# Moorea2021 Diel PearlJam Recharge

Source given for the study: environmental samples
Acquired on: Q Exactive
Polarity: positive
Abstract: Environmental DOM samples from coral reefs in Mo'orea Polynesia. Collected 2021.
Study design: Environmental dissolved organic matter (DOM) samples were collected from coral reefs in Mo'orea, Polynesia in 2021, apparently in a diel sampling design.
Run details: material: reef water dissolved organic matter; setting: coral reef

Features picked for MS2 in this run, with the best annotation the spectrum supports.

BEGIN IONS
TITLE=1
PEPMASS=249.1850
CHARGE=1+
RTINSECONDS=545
249.1851 999 precursor
231.1746 88 C16H23O+ loss of H2O
221.1902 181 C15H25O+ loss of CO
213.1639 114 C16H21+ loss of 2 H2O
207.1745 68 C14H23O+ loss of C2H2O
203.1796 236 C15H23+ loss of CH2O2
189.1638 265 C14H21+ loss of C2H4O2
177.1638 131 C13H21+ loss of C3H4O2
173.1328 32 C13H17+ loss of C3H8O2
165.1275 68 C11H17O+ loss of C5H8O
163.1482 230 C12H19+ loss of C4H6O2
161.1326 137 C12H17+ loss of C4H8O2
149.1326 56 C11H17+
147.1169 216 C11H15+
135.1169 43 C10H15+
133.1012 183 C10H13+
121.1012 81 C9H13+
119.0857 54 C9H11+
109.1013 53 C8H13+
107.0856 113 C8H11+
95.0856 95 C7H11+
81.0701 48 C6H9+
END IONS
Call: The ion is C16H25O2+. Confidence 1.00.

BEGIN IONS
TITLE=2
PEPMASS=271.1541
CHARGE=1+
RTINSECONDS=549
271.1542 758 precursor
230.2481 128
211.1330 699 C12H19O3+ loss of C2H4O2
207.1018 54 C12H15O3+ loss of C2H8O2
179.1068 999 C11H15O2+ loss of C3H8O3
151.1119 796 C10H15O+
147.0805 113 C10H11O+
137.0961 52 C9H13O+
135.1169 517 C10H15+
121.1013 62 C9H13+
119.0856 281 C9H11+
107.0857 30
75.0444 58 C3H7O2+
END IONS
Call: The ion is C14H23O5+. Confidence 1.00.

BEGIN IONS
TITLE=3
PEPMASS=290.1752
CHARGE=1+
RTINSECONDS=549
290.1752 369 precursor
209.1172 36
177.0912 999 C11H13O2+
151.0969 24
126.0914 805 C7H12NO+
121.0649 23
117.0699 33
114.0915 286 C6H12NO+
98.0965 300 C6H12N+
END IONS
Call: The ion is C17H24NO3+. Confidence 0.99.

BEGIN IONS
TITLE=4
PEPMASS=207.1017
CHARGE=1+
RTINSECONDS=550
207.1017 183 precursor
175.0756 228 C11H11O2+ loss of CH4O
161.0964 27
149.0963 26
147.1162 22
147.0806 999 C10H11O+ loss of C2H4O2
119.0855 25
117.0700 321 C9H9+ loss of C3H6O3
115.0544 152 C9H7+ loss of C3H8O3
80.9481 38
END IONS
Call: The ion is C12H15O3+. Confidence 1.00.

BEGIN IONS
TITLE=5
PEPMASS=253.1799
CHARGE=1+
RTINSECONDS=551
253.1812 33 precursor
235.1696 79 C15H23O2+ loss of H2O
225.0947 108
197.0643 60
193.0654 29
175.1482 31
159.1171 29
153.0912 999 C9H13O2+
147.1167 29
135.0805 53 C9H11O+
127.0754 55 C7H11O2+
121.1011 58 C9H13+
119.0856 82 C9H11+
117.0701 27
109.1013 31
109.0648 59 C7H9O+
107.0858 79 C8H11+
95.0858 37
95.0493 50 C6H7O+
93.0700 44 C7H9+
91.0542 31
81.0701 31
END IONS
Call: The ion is C15H25O3+. Confidence 1.00.

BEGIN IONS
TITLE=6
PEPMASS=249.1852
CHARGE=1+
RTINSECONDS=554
249.1851 746 precursor
231.1747 999 C16H23O+ loss of H2O
213.1639 73 C16H21+ loss of 2 H2O
203.1799 50 C15H23+ loss of CH2O2
191.1433 90 C13H19O+ loss of C3H6O
189.1638 123 C14H21+ loss of C2H4O2
189.1281 57 C13H17O+ loss of C3H8O
185.1325 39
175.1115 53 C12H15O+ loss of C4H10O
175.0579 45
173.1329 54 C13H17+ loss of C3H8O2
163.1483 45 C12H19+ loss of C4H6O2
161.1326 37
161.0962 308 C11H13O+ loss of C5H12O
147.1170 108 C11H15+
133.1013 99 C10H13+
121.1013 33
119.0856 43 C9H11+
115.0756 35
111.0443 32
107.0857 42 C8H11+
95.0857 33
END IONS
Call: C16H25O2+; most likely C16H24O2 as [M+H]+. No structure assigned. Confidence 0.82.

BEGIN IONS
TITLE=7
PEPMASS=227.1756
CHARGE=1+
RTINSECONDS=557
227.1757 479 precursor
209.1654 333 C12H21N2O+ loss of H2O
100.1122 999 C6H14N+
90.9767 118
83.0858 42 C6H11+
END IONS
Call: The ion is C12H23N2O2+. Confidence 1.00.

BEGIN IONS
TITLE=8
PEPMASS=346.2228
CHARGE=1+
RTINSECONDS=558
329.1742 353
311.1625 616
293.2111 608
283.1697 709
213.9605 356
167.1074 588 C10H15O2+
133.1014 354 C10H13+
127.0752 675 C7H11O2+
126.0912 354 C7H12NO+
123.0803 441 C8H11O+
121.1013 888 C9H13+
113.0597 999 C6H9O2+
109.1012 413 C8H13+
107.0852 330 C8H11+
106.0866 506 C4H12NO2+
95.0856 344 C7H11+
95.0492 372 C6H7O+
93.0699 433 C7H9+
91.0541 382 C7H7+
83.0857 381 C6H11+
81.0701 578 C6H9+
80.9481 359
END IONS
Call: The ion is C17H32NO6+. This ion alone may not settle the call. Confidence 0.93.

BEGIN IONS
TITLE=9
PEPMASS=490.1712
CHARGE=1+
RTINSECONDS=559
473.1448 999 C24H25O10+ loss of NH3
429.1183 288 C22H21O9+ loss of C2H7NO
385.0922 162 C20H17O8+
359.0766 29
341.0657 62 C18H13O7+
281.1024 109 C14H17O6+
237.0759 41 C12H13O5+
193.0497 233 C10H9O4+
175.0390 25
149.0235 260 C8H5O3+
END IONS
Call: C24H28NO10+; most likely C24H24O10 as [M+NH4]+. No structure assigned. Confidence 0.99.
Ranked candidates for C24H24O10 [M+NH4]+: O=C1OCCOCCOC(=O)c2ccc(cc2)C(=O)OCCOCCOC(=O)c2ccc1cc2 22% | O=C1OCCOCCOC(=O)c2cccc(c2)C(=O)OCCOCCOC(=O)c2cccc1c2 13% | O=C1OCCOCCOC(=O)c2ccccc2C(=O)OCCOCCOC(=O)c2ccccc21 5% | something else 60%

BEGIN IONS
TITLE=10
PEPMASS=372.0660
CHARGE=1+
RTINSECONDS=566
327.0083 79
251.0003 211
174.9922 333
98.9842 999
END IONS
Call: Unassigned.

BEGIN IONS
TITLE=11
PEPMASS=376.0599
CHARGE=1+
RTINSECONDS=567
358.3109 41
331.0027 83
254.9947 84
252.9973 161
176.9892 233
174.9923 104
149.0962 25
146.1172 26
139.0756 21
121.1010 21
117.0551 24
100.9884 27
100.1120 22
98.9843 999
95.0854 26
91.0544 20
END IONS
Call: Not annotated.

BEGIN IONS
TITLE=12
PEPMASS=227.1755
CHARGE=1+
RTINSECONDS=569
227.1758 467 precursor
209.1654 311 C12H21N2O+ loss of H2O
149.1324 25
100.1122 999 C6H14N+
90.9768 119
83.0858 46 C6H11+
END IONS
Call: The ion is C12H23N2O2+. Confidence 1.00.

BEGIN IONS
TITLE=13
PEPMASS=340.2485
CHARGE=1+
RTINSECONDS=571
305.2112 919 C19H29O3+ loss of H2O + NH3
287.2007 366 C19H27O2+ loss of 2 H2O + NH3
269.1903 49 C19H25O+ loss of H9NO3
229.1423 507
209.1172 157 C12H17O3+
181.1224 149 C11H17O2+
173.1174 107 C9H17O3+
161.0960 64 C11H13O+
155.1068 83 C9H15O2+
154.0863 52 C8H12NO2+
137.0963 63 C9H13O+
135.1169 84 C10H15+
135.0805 74 C9H11O+
133.1011 50 C10H13+
121.1013 110 C9H13+
119.0856 67 C9H11+
113.0962 95 C7H13O+
109.1013 266 C8H13+
107.0856 53 C8H11+
95.0856 999 C7H11+
93.0700 72 C7H9+
81.0701 51 C6H9+
END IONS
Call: C19H34NO4+; most likely C19H30O4 as [M+NH4]+. No structure assigned. Confidence 0.99.

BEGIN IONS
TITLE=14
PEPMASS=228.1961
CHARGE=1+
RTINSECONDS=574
228.1962 684 precursor
210.1687 134
193.1587 66 C13H21O+ loss of H2O + NH3
186.1853 251 C11H24NO+ loss of C2H2O
175.1482 204 C13H19+ loss of 2 H2O + NH3
163.9649 95
163.9404 35
141.1276 45 C9H17O+ loss of C4H9NO
133.1014 59 C10H13+ loss of C3H13NO2
123.1169 50 C9H15+
119.9753 70
119.0857 51 C9H11+
116.9516 57
109.1014 200 C8H13+
101.1155 266
100.1122 279 C6H14N+
97.1012 72 C7H13+
95.0857 267 C7H11+
93.0700 46 C7H9+
88.0759 999 C4H10NO+
83.0858 120 C6H11+
81.0702 146 C6H9+
END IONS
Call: C13H26NO2+; most likely C13H25NO2 as [M+H]+. No structure assigned. Confidence 0.93.

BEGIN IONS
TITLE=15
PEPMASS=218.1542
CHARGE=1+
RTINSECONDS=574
218.1542 999 precursor
176.9718 24
174.0839 18
164.1071 408 C10H14NO+ loss of C4H6
153.9370 19
146.0964 33 C10H12N+ loss of C4H8O
144.0893 23
126.0993 15
119.0493 701 C8H7O+ loss of C6H13N
118.0650 32 C8H8N+
112.0474 17
105.0697 25
93.0701 17
91.0542 16
END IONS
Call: C14H20NO+; most likely C14H19NO as [M+H]+. No structure assigned. Confidence 0.97.

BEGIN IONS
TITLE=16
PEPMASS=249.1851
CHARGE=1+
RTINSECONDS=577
249.1851 864 precursor
231.1746 240 C16H23O+ loss of H2O
213.1640 71 C16H21+ loss of 2 H2O
203.1796 146 C15H23+ loss of CH2O2
193.1225 40
189.1637 49 C14H21+ loss of C2H4O2
175.1120 24
161.1328 26
147.1169 46 C11H15+
139.1118 999 C9H15O+
133.1013 92 C10H13+
123.0804 30
121.1013 434 C9H13+
119.0856 52 C9H11+
111.0805 604 C7H11O+
109.1013 48 C8H13+
107.0857 27
105.0699 85 C8H9+
95.0856 58 C7H11+
93.0700 78 C7H9+
83.0493 72 C5H7O+
81.0702 24
END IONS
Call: The ion is C16H25O2+. Confidence 1.00.

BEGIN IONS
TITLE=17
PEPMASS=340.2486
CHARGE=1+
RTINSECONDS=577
323.2216 35
305.2114 60 C19H29O3+ loss of H2O + NH3
287.2008 65 C19H27O2+ loss of 2 H2O + NH3
165.1276 173 C11H17O+
159.1017 386 C8H15O3+
141.0911 356 C8H13O2+
123.0805 35
113.0962 999 C7H13O+
95.0856 808 C7H11+
END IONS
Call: The ion is C19H34NO4+. Confidence 1.00.

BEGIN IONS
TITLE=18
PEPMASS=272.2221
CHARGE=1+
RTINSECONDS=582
255.1955 45 C15H27O3+ loss of NH3
240.1961 999 C14H26NO2+ loss of CH4O
237.1853 87 C15H25O2+ loss of H2O + NH3
227.1758 38
222.1857 85 C14H24NO+ loss of CH6O2
212.2013 36
195.1746 93 C13H23O+ loss of C2H7NO2
194.1906 188 C13H24N+ loss of C2H6O3
187.1483 54 C14H19+ loss of CH11NO3
177.1638 162 C13H21+ loss of C2H9NO3
172.1336 40
156.1021 120 C8H14NO2+
135.1168 50 C10H15+
128.0706 38
121.1013 116 C9H13+
112.1121 48 C7H14N+
109.1013 50 C8H13+
107.0857 61 C8H11+
97.1013 63 C7H13+
95.0856 141 C7H11+
83.0859 45 C6H11+
81.0701 74 C6H9+
END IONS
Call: The ion is C15H30NO3+. Confidence 1.00.

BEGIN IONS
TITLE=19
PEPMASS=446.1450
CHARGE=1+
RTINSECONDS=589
429.1182 999 C22H21O9+ loss of NH3
410.2601 150
385.0916 353 C20H17O8+ loss of C2H7NO
359.0762 128 C18H15O8+ loss of C4H9NO
341.0652 150 C18H13O7+
193.0491 95 C10H9O4+
153.0916 56 C9H13O2+
149.0962 55 C10H13O+
149.0232 180 C8H5O3+
137.0965 62 C9H13O+
135.0804 66 C9H11O+
121.1012 56 C9H13+
119.0857 86 C9H11+
109.1014 57 C8H13+
107.0858 60 C8H11+
105.0703 53 C8H9+
99.0444 68 C5H7O2+
95.0856 76 C7H11+
93.0699 70 C7H9+
85.0650 64 C5H9O+
83.0858 52 C6H11+
81.0703 74 C6H9+
END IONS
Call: C22H24NO9+; most likely C22H20O9 as [M+NH4]+. No structure assigned. Confidence 0.95.
Ranked candidates for C22H20O9 [M+NH4]+: O=C1OCCOCCOC(=O)c2ccc(cc2)C(=O)OCCOC(=O)c2ccc1cc2 26% | O=C1OCCOCCOC(=O)c2cccc(c2)C(=O)OCCOC(=O)c2cccc1c2 12% | O=C1OCCOCCOC(=O)c2ccccc2C(=O)OCCOC(=O)c2ccccc21 9% | something else 53%

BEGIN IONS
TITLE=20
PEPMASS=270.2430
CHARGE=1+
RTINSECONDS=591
270.2447 285 precursor
253.2167 267 C16H29O2+ loss of NH3
253.1790 286
235.2060 395 C16H27O+ loss of H2O + NH3
235.1700 505
225.2215 234 C15H29O+ loss of CH3NO
217.1953 360 C16H25+ loss of 2 H2O + NH3
214.1440 224
193.0683 934
179.0525 334
161.1326 295
147.1171 235 C11H15+
135.1168 317 C10H15+
123.1170 487 C9H15+
121.1012 380 C9H13+
111.1171 464 C8H15+
109.1013 816 C8H13+
107.0853 233 C8H11+
97.1013 641 C7H13+
95.0856 999 C7H11+
83.0857 492 C6H11+
81.0701 781 C6H9+
END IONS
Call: The ion is C16H32NO2+. Confidence 0.99.

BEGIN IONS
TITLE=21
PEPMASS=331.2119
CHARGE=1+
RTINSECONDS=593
281.1758 177 C16H25O4+ loss of CH6O2
185.1539 336 C11H21O2+
183.0653 93
171.1380 180 C10H19O2+
161.0812 170 C7H13O4+
155.0704 118 C8H11O3+
153.1275 994 C10H17O+
147.0653 449 C6H11O4+
143.0706 150 C7H11O3+
135.1169 597 C10H15+
129.0547 800 C6H9O3+
115.0755 137 C6H11O2+
111.0805 135 C7H11O+
111.0442 999 C6H7O2+
107.0858 159 C8H11+
101.0598 735 C5H9O2+
98.9843 393
97.0649 182 C6H9O+
95.0857 149 C7H11+
93.0701 94 C7H9+
83.0494 210 C5H7O+
81.0701 160 C6H9+
END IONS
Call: The ion is C17H31O6+. Confidence 1.00.

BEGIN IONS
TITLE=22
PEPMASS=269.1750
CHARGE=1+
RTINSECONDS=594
269.1751 127 precursor
252.0968 46
251.2013 72
237.1487 54 C14H21O3+ loss of CH4O
195.1380 999 C12H19O2+ loss of C3H6O2
193.1589 96 C13H21O+ loss of C2H4O3
191.1432 75 C13H19O+ loss of C2H6O3
175.1483 47 C13H19+ loss of C2H6O4
167.1432 74 C11H19O+
151.1483 114 C11H19+
149.1327 126 C11H17+
139.1118 218 C9H15O+
139.0755 117 C8H11O2+
137.0962 81 C9H13O+
135.0805 129 C9H11O+
125.0962 44 C8H13O+
123.1169 33
121.1013 35
111.0807 33
109.1013 201 C8H13+
107.0856 53 C8H11+
95.0856 78 C7H11+
END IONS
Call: C15H25O4+; most likely C15H24O4 as [M+H]+. No structure assigned. Confidence 0.90.

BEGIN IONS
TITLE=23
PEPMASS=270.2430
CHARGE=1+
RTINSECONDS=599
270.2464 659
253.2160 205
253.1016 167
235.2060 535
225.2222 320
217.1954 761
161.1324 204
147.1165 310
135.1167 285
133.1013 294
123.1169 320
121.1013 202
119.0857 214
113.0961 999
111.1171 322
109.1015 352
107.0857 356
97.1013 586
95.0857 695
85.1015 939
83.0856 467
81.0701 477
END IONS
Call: Unknown.

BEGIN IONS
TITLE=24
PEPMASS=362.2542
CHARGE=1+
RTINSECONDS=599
345.2304 140
304.1568 107
295.1909 105 C17H27O4+ loss of CH9NO2
249.1855 98 C16H25O2+
203.1279 999 C10H19O4+
189.1125 212 C9H17O4+
185.1177 100 C10H17O3+
175.0968 273 C8H15O4+
161.0810 149 C7H13O4+
157.1219 105 C9H17O2+
157.0863 216 C8H13O3+
153.1278 99 C10H17O+
153.0914 136 C9H13O2+
143.0704 730 C7H11O3+
135.1169 89 C10H15+
135.0805 110 C9H11O+
125.0963 560 C8H13O+
125.0599 255 C7H9O2+
111.0806 310 C7H11O+
107.0857 199 C8H11+
97.1014 316 C7H13+
83.0857 122 C6H11+
END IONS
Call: The ion is C18H36NO6+. Confidence 0.99.

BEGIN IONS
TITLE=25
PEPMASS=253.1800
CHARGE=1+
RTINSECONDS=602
253.1803 215 precursor
235.1688 39
221.1540 122 C14H21O2+ loss of CH4O
203.1435 86 C14H19O+ loss of CH6O2
197.1174 999 C11H17O3+ loss of C4H8
179.1427 41 C12H19O+ loss of C3H6O2
179.1065 138 C11H15O2+ loss of C4H10O
179.0856 709
175.1483 106 C13H19+ loss of C2H6O3
165.0701 152
161.1327 82 C12H17+ loss of C3H8O3
151.1119 45 C10H15O+
141.0548 410 C7H9O3+
133.1012 56 C10H13+
123.0442 67 C7H7O2+
119.0856 56 C9H11+
109.1014 50 C8H13+
107.0857 49 C8H11+
105.0701 38
97.0285 60 C5H5O2+
95.0857 86 C7H11+
81.0702 61 C6H9+
END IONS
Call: C15H25O3+; most likely C15H24O3 as [M+H]+. No structure assigned. Confidence 0.94.
